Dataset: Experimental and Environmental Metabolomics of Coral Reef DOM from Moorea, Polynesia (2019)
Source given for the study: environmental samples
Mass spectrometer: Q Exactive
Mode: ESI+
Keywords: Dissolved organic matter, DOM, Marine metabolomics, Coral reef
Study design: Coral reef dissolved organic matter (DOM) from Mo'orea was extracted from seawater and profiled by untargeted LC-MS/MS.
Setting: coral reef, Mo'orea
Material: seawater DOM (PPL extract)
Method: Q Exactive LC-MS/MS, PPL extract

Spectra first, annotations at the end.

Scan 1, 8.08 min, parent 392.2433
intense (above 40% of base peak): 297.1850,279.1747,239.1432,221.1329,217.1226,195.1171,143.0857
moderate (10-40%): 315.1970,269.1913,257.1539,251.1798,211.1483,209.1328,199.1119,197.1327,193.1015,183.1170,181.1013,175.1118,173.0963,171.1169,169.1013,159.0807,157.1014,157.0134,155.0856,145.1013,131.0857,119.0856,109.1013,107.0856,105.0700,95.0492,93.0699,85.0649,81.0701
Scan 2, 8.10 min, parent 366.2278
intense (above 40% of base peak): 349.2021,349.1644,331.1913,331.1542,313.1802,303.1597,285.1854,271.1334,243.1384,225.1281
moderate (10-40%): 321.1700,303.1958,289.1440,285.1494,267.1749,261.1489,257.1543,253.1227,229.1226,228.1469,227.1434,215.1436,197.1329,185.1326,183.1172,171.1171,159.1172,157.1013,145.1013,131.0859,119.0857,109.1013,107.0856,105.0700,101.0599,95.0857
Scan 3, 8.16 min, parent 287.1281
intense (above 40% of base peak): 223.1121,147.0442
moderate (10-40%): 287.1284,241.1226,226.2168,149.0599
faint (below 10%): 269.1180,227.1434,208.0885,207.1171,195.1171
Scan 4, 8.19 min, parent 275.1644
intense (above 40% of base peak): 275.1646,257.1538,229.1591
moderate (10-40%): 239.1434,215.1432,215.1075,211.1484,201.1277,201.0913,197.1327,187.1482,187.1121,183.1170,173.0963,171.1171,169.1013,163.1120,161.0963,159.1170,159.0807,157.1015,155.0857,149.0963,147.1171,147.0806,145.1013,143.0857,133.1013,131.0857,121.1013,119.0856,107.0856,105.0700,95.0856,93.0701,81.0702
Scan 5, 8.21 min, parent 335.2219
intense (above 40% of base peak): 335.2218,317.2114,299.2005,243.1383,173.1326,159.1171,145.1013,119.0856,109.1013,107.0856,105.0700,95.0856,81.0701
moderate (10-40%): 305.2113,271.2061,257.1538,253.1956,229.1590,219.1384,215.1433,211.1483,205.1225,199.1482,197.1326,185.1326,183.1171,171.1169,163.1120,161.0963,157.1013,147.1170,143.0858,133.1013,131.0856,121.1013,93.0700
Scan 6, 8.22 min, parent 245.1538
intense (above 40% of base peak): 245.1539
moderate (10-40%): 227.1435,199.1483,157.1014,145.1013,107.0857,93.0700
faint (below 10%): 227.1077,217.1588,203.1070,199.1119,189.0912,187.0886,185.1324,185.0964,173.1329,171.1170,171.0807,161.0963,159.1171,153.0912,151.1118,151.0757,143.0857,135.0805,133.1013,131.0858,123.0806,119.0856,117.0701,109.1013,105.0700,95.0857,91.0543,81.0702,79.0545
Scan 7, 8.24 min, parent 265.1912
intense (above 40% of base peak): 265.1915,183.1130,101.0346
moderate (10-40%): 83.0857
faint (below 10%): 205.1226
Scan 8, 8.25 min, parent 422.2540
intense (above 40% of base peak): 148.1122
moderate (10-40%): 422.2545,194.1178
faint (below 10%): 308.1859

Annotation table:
1 (392.2433): Likely formula C22H30O5 ([M+NH4]+, ion C22H34NO5+).
Peak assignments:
81.0701 C6H9+
85.0649 C5H9O+
93.0699 C7H9+
95.0492 C6H7O+
105.0700 C8H9+
107.0856 C8H11+
109.1013 C8H13+
119.0856 C9H11+
131.0857 C10H11+
143.0857 C11H11+
145.1013 C11H13+
155.0856 C12H11+
157.0134 C6H5O5+
157.1014 C12H13+
159.0807 C11H11O+
169.1013 C13H13+
171.1169 C13H15+
173.0963 C12H13O+
175.1118 C12H15O+
181.1013 C14H13+
183.1170 C14H15+
193.1015 C15H13+
195.1171 C15H15+
197.1327 C15H17+
199.1119 C14H15O+
209.1328 C16H17+
211.1483 C16H19+
217.1226 C14H17O2+
251.1798 C19H23+
257.1539 C17H21O2+
269.1913 C19H25O+
279.1747 C20H23O+
297.1850 C20H25O2+ (C2H9NO3 lost)
315.1970 C20H27O3+ (C2H7NO2 lost)
2 (366.2278): Likely formula C20H28O5 ([M+NH4]+, ion C20H32NO5+).
Peak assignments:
95.0857 C7H11+
101.0599 C5H9O2+
105.0700 C8H9+
107.0856 C8H11+
109.1013 C8H13+
119.0857 C9H11+
131.0859 C10H11+
145.1013 C11H13+
157.1013 C12H13+
159.1172 C12H15+
171.1171 C13H15+
183.1172 C14H15+
185.1326 C14H17+
197.1329 C15H17+
215.1436 C15H19O+
253.1227 C17H17O2+
257.1543 C17H21O2+
261.1489 C16H21O3+
267.1749 C19H23O+ (CH9NO4 lost)
271.1334 C17H19O3+ (C3H13NO2 lost)
285.1494 C18H21O3+ (C2H11NO2 lost)
285.1854 C19H25O2+ (CH7NO3 lost)
289.1440 C17H21O4+ (C3H11NO lost)
303.1597 C18H23O4+ (C2H9NO lost)
303.1958 C19H27O3+ (CH5NO2 lost)
313.1802 C20H25O3+ (2 H2O + NH3 lost)
321.1700 C18H25O5+ (C2H7N lost)
331.1913 C20H27O4+ (H2O + NH3 lost)
349.2021 C20H29O5+ (NH3 lost)
3 (287.1281): Composition C17H19O4+; not identified further.
Peak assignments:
147.0442 C9H7O2+
149.0599 C9H9O2+
195.1171 C15H15+ (C2H4O4 lost)
207.1171 C16H15+ (CH4O4 lost)
223.1121 C16H15O+ (CH2O2 + H2O lost)
241.1226 C16H17O2+ (CH2O2 lost)
269.1180 C17H17O3+ (H2O lost)
287.1284 precursor
4 (275.1644): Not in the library, but it fragments like parthenolide (C=C1C(=O)OC2C1CCC(C)=CCCC1(C)OC21) offset by +26.0157 = +C2H2. Formula C17H22O3, [M+H]+. Reads as C2H2 more (two carbons and a double bond). The formula is firmer than the structure.
Peak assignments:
81.0702 C6H9+
93.0701 C7H9+
95.0856 C7H11+
105.0700 C8H9+
107.0856 C8H11+
119.0856 C9H11+
121.1013 C9H13+
131.0857 C10H11+
133.1013 C10H13+
143.0857 C11H11+
145.1013 C11H13+
147.0806 C10H11O+
147.1171 C11H15+
149.0963 C10H13O+
155.0857 C12H11+
157.1015 C12H13+
159.0807 C11H11O+
159.1170 C12H15+
161.0963 C11H13O+
169.1013 C13H13+
171.1171 C13H15+
173.0963 C12H13O+
183.1170 C14H15+ (C3H8O3 lost)
187.1121 C13H15O+ (C4H8O2 lost)
187.1482 C14H19+ (C3H4O3 lost)
197.1327 C15H17+ (C2H6O3 lost)
201.0913 C13H13O2+ (C4H10O lost)
201.1277 C14H17O+ (C3H6O2 lost)
211.1484 C16H19+ (CH2O2 + H2O lost)
215.1075 C14H15O2+ (C3H8O lost)
215.1432 C15H19O+ (C2H4O2 lost)
229.1591 C16H21O+ (CH2O2 lost)
239.1434 C17H19O+ (2 H2O lost)
257.1538 C17H21O2+ (H2O lost)
275.1646 precursor
5 (335.2219): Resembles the [M+H]+ spectrum of Verrucarol (CC1=CC2OC3CC(O)C(C)(C2(CO)CC1)C31CO1, m/z 267.1591); the precursor differs by +C5H8. That gives C20H30O4 ([M+H]+). The link is tentative.
Peak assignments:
81.0701 C6H9+
93.0700 C7H9+
95.0856 C7H11+
105.0700 C8H9+
107.0856 C8H11+
109.1013 C8H13+
119.0856 C9H11+
121.1013 C9H13+
131.0856 C10H11+
133.1013 C10H13+
143.0858 C11H11+
145.1013 C11H13+
147.1170 C11H15+
157.1013 C12H13+
159.1171 C12H15+
161.0963 C11H13O+
163.1120 C11H15O+
171.1169 C13H15+
173.1326 C13H17+
183.1171 C14H15+
185.1326 C14H17+
199.1482 C15H19+
205.1225 C13H17O2+
215.1433 C15H19O+
219.1384 C14H19O2+
229.1590 C16H21O+
253.1956 C19H25+ (CH6O4 lost)
271.2061 C19H27O+ (CH2O2 + H2O lost)
299.2005 C20H27O2+ (2 H2O lost)
317.2114 C20H29O3+ (H2O lost)
335.2218 precursor
6 (245.1538): Composition C16H21O2+; not identified further.
Peak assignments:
79.0545 C6H7+
81.0702 C6H9+
91.0543 C7H7+
93.0700 C7H9+
95.0857 C7H11+
105.0700 C8H9+
107.0857 C8H11+
109.1013 C8H13+
117.0701 C9H9+
119.0856 C9H11+
123.0806 C8H11O+
131.0858 C10H11+
133.1013 C10H13+
135.0805 C9H11O+
143.0857 C11H11+
145.1013 C11H13+
151.0757 C9H11O2+ (C7H10 lost)
151.1118 C10H15O+ (C6H6O lost)
153.0912 C9H13O2+ (C7H8 lost)
157.1014 C12H13+ (C4H8O2 lost)
159.1171 C12H15+ (C4H6O2 lost)
161.0963 C11H13O+ (C5H8O lost)
171.0807 C12H11O+ (C4H10O lost)
171.1170 C13H15+ (C3H6O2 lost)
173.1329 C13H17+ (C3H4O2 lost)
185.0964 C13H13O+ (C3H8O lost)
185.1324 C14H17+ (C2H4O2 lost)
189.0912 C12H13O2+ (C4H8 lost)
199.1119 C14H15O+ (C2H6O lost)
199.1483 C15H19+ (CH2O2 lost)
203.1070 C13H15O2+ (C3H6 lost)
217.1588 C15H21O+ (CO lost)
227.1435 C16H19O+ (H2O lost)
245.1539 precursor
7 (265.1912): Composition C15H25N2O2+; not identified further.
Peak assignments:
83.0857 C6H11+
101.0346 C3H5N2O2+
183.1130 C9H15N2O2+ (C6H10 lost)
205.1226 C13H17O2+ (C2H8N2 lost)
265.1915 precursor
8 (422.2540): Best ion formula, uncertain: C23H36NO6+.
Peak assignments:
148.1122 C10H14N+
194.1178 C11H16NO2+
308.1859 C17H26NO4+
422.2545 precursor
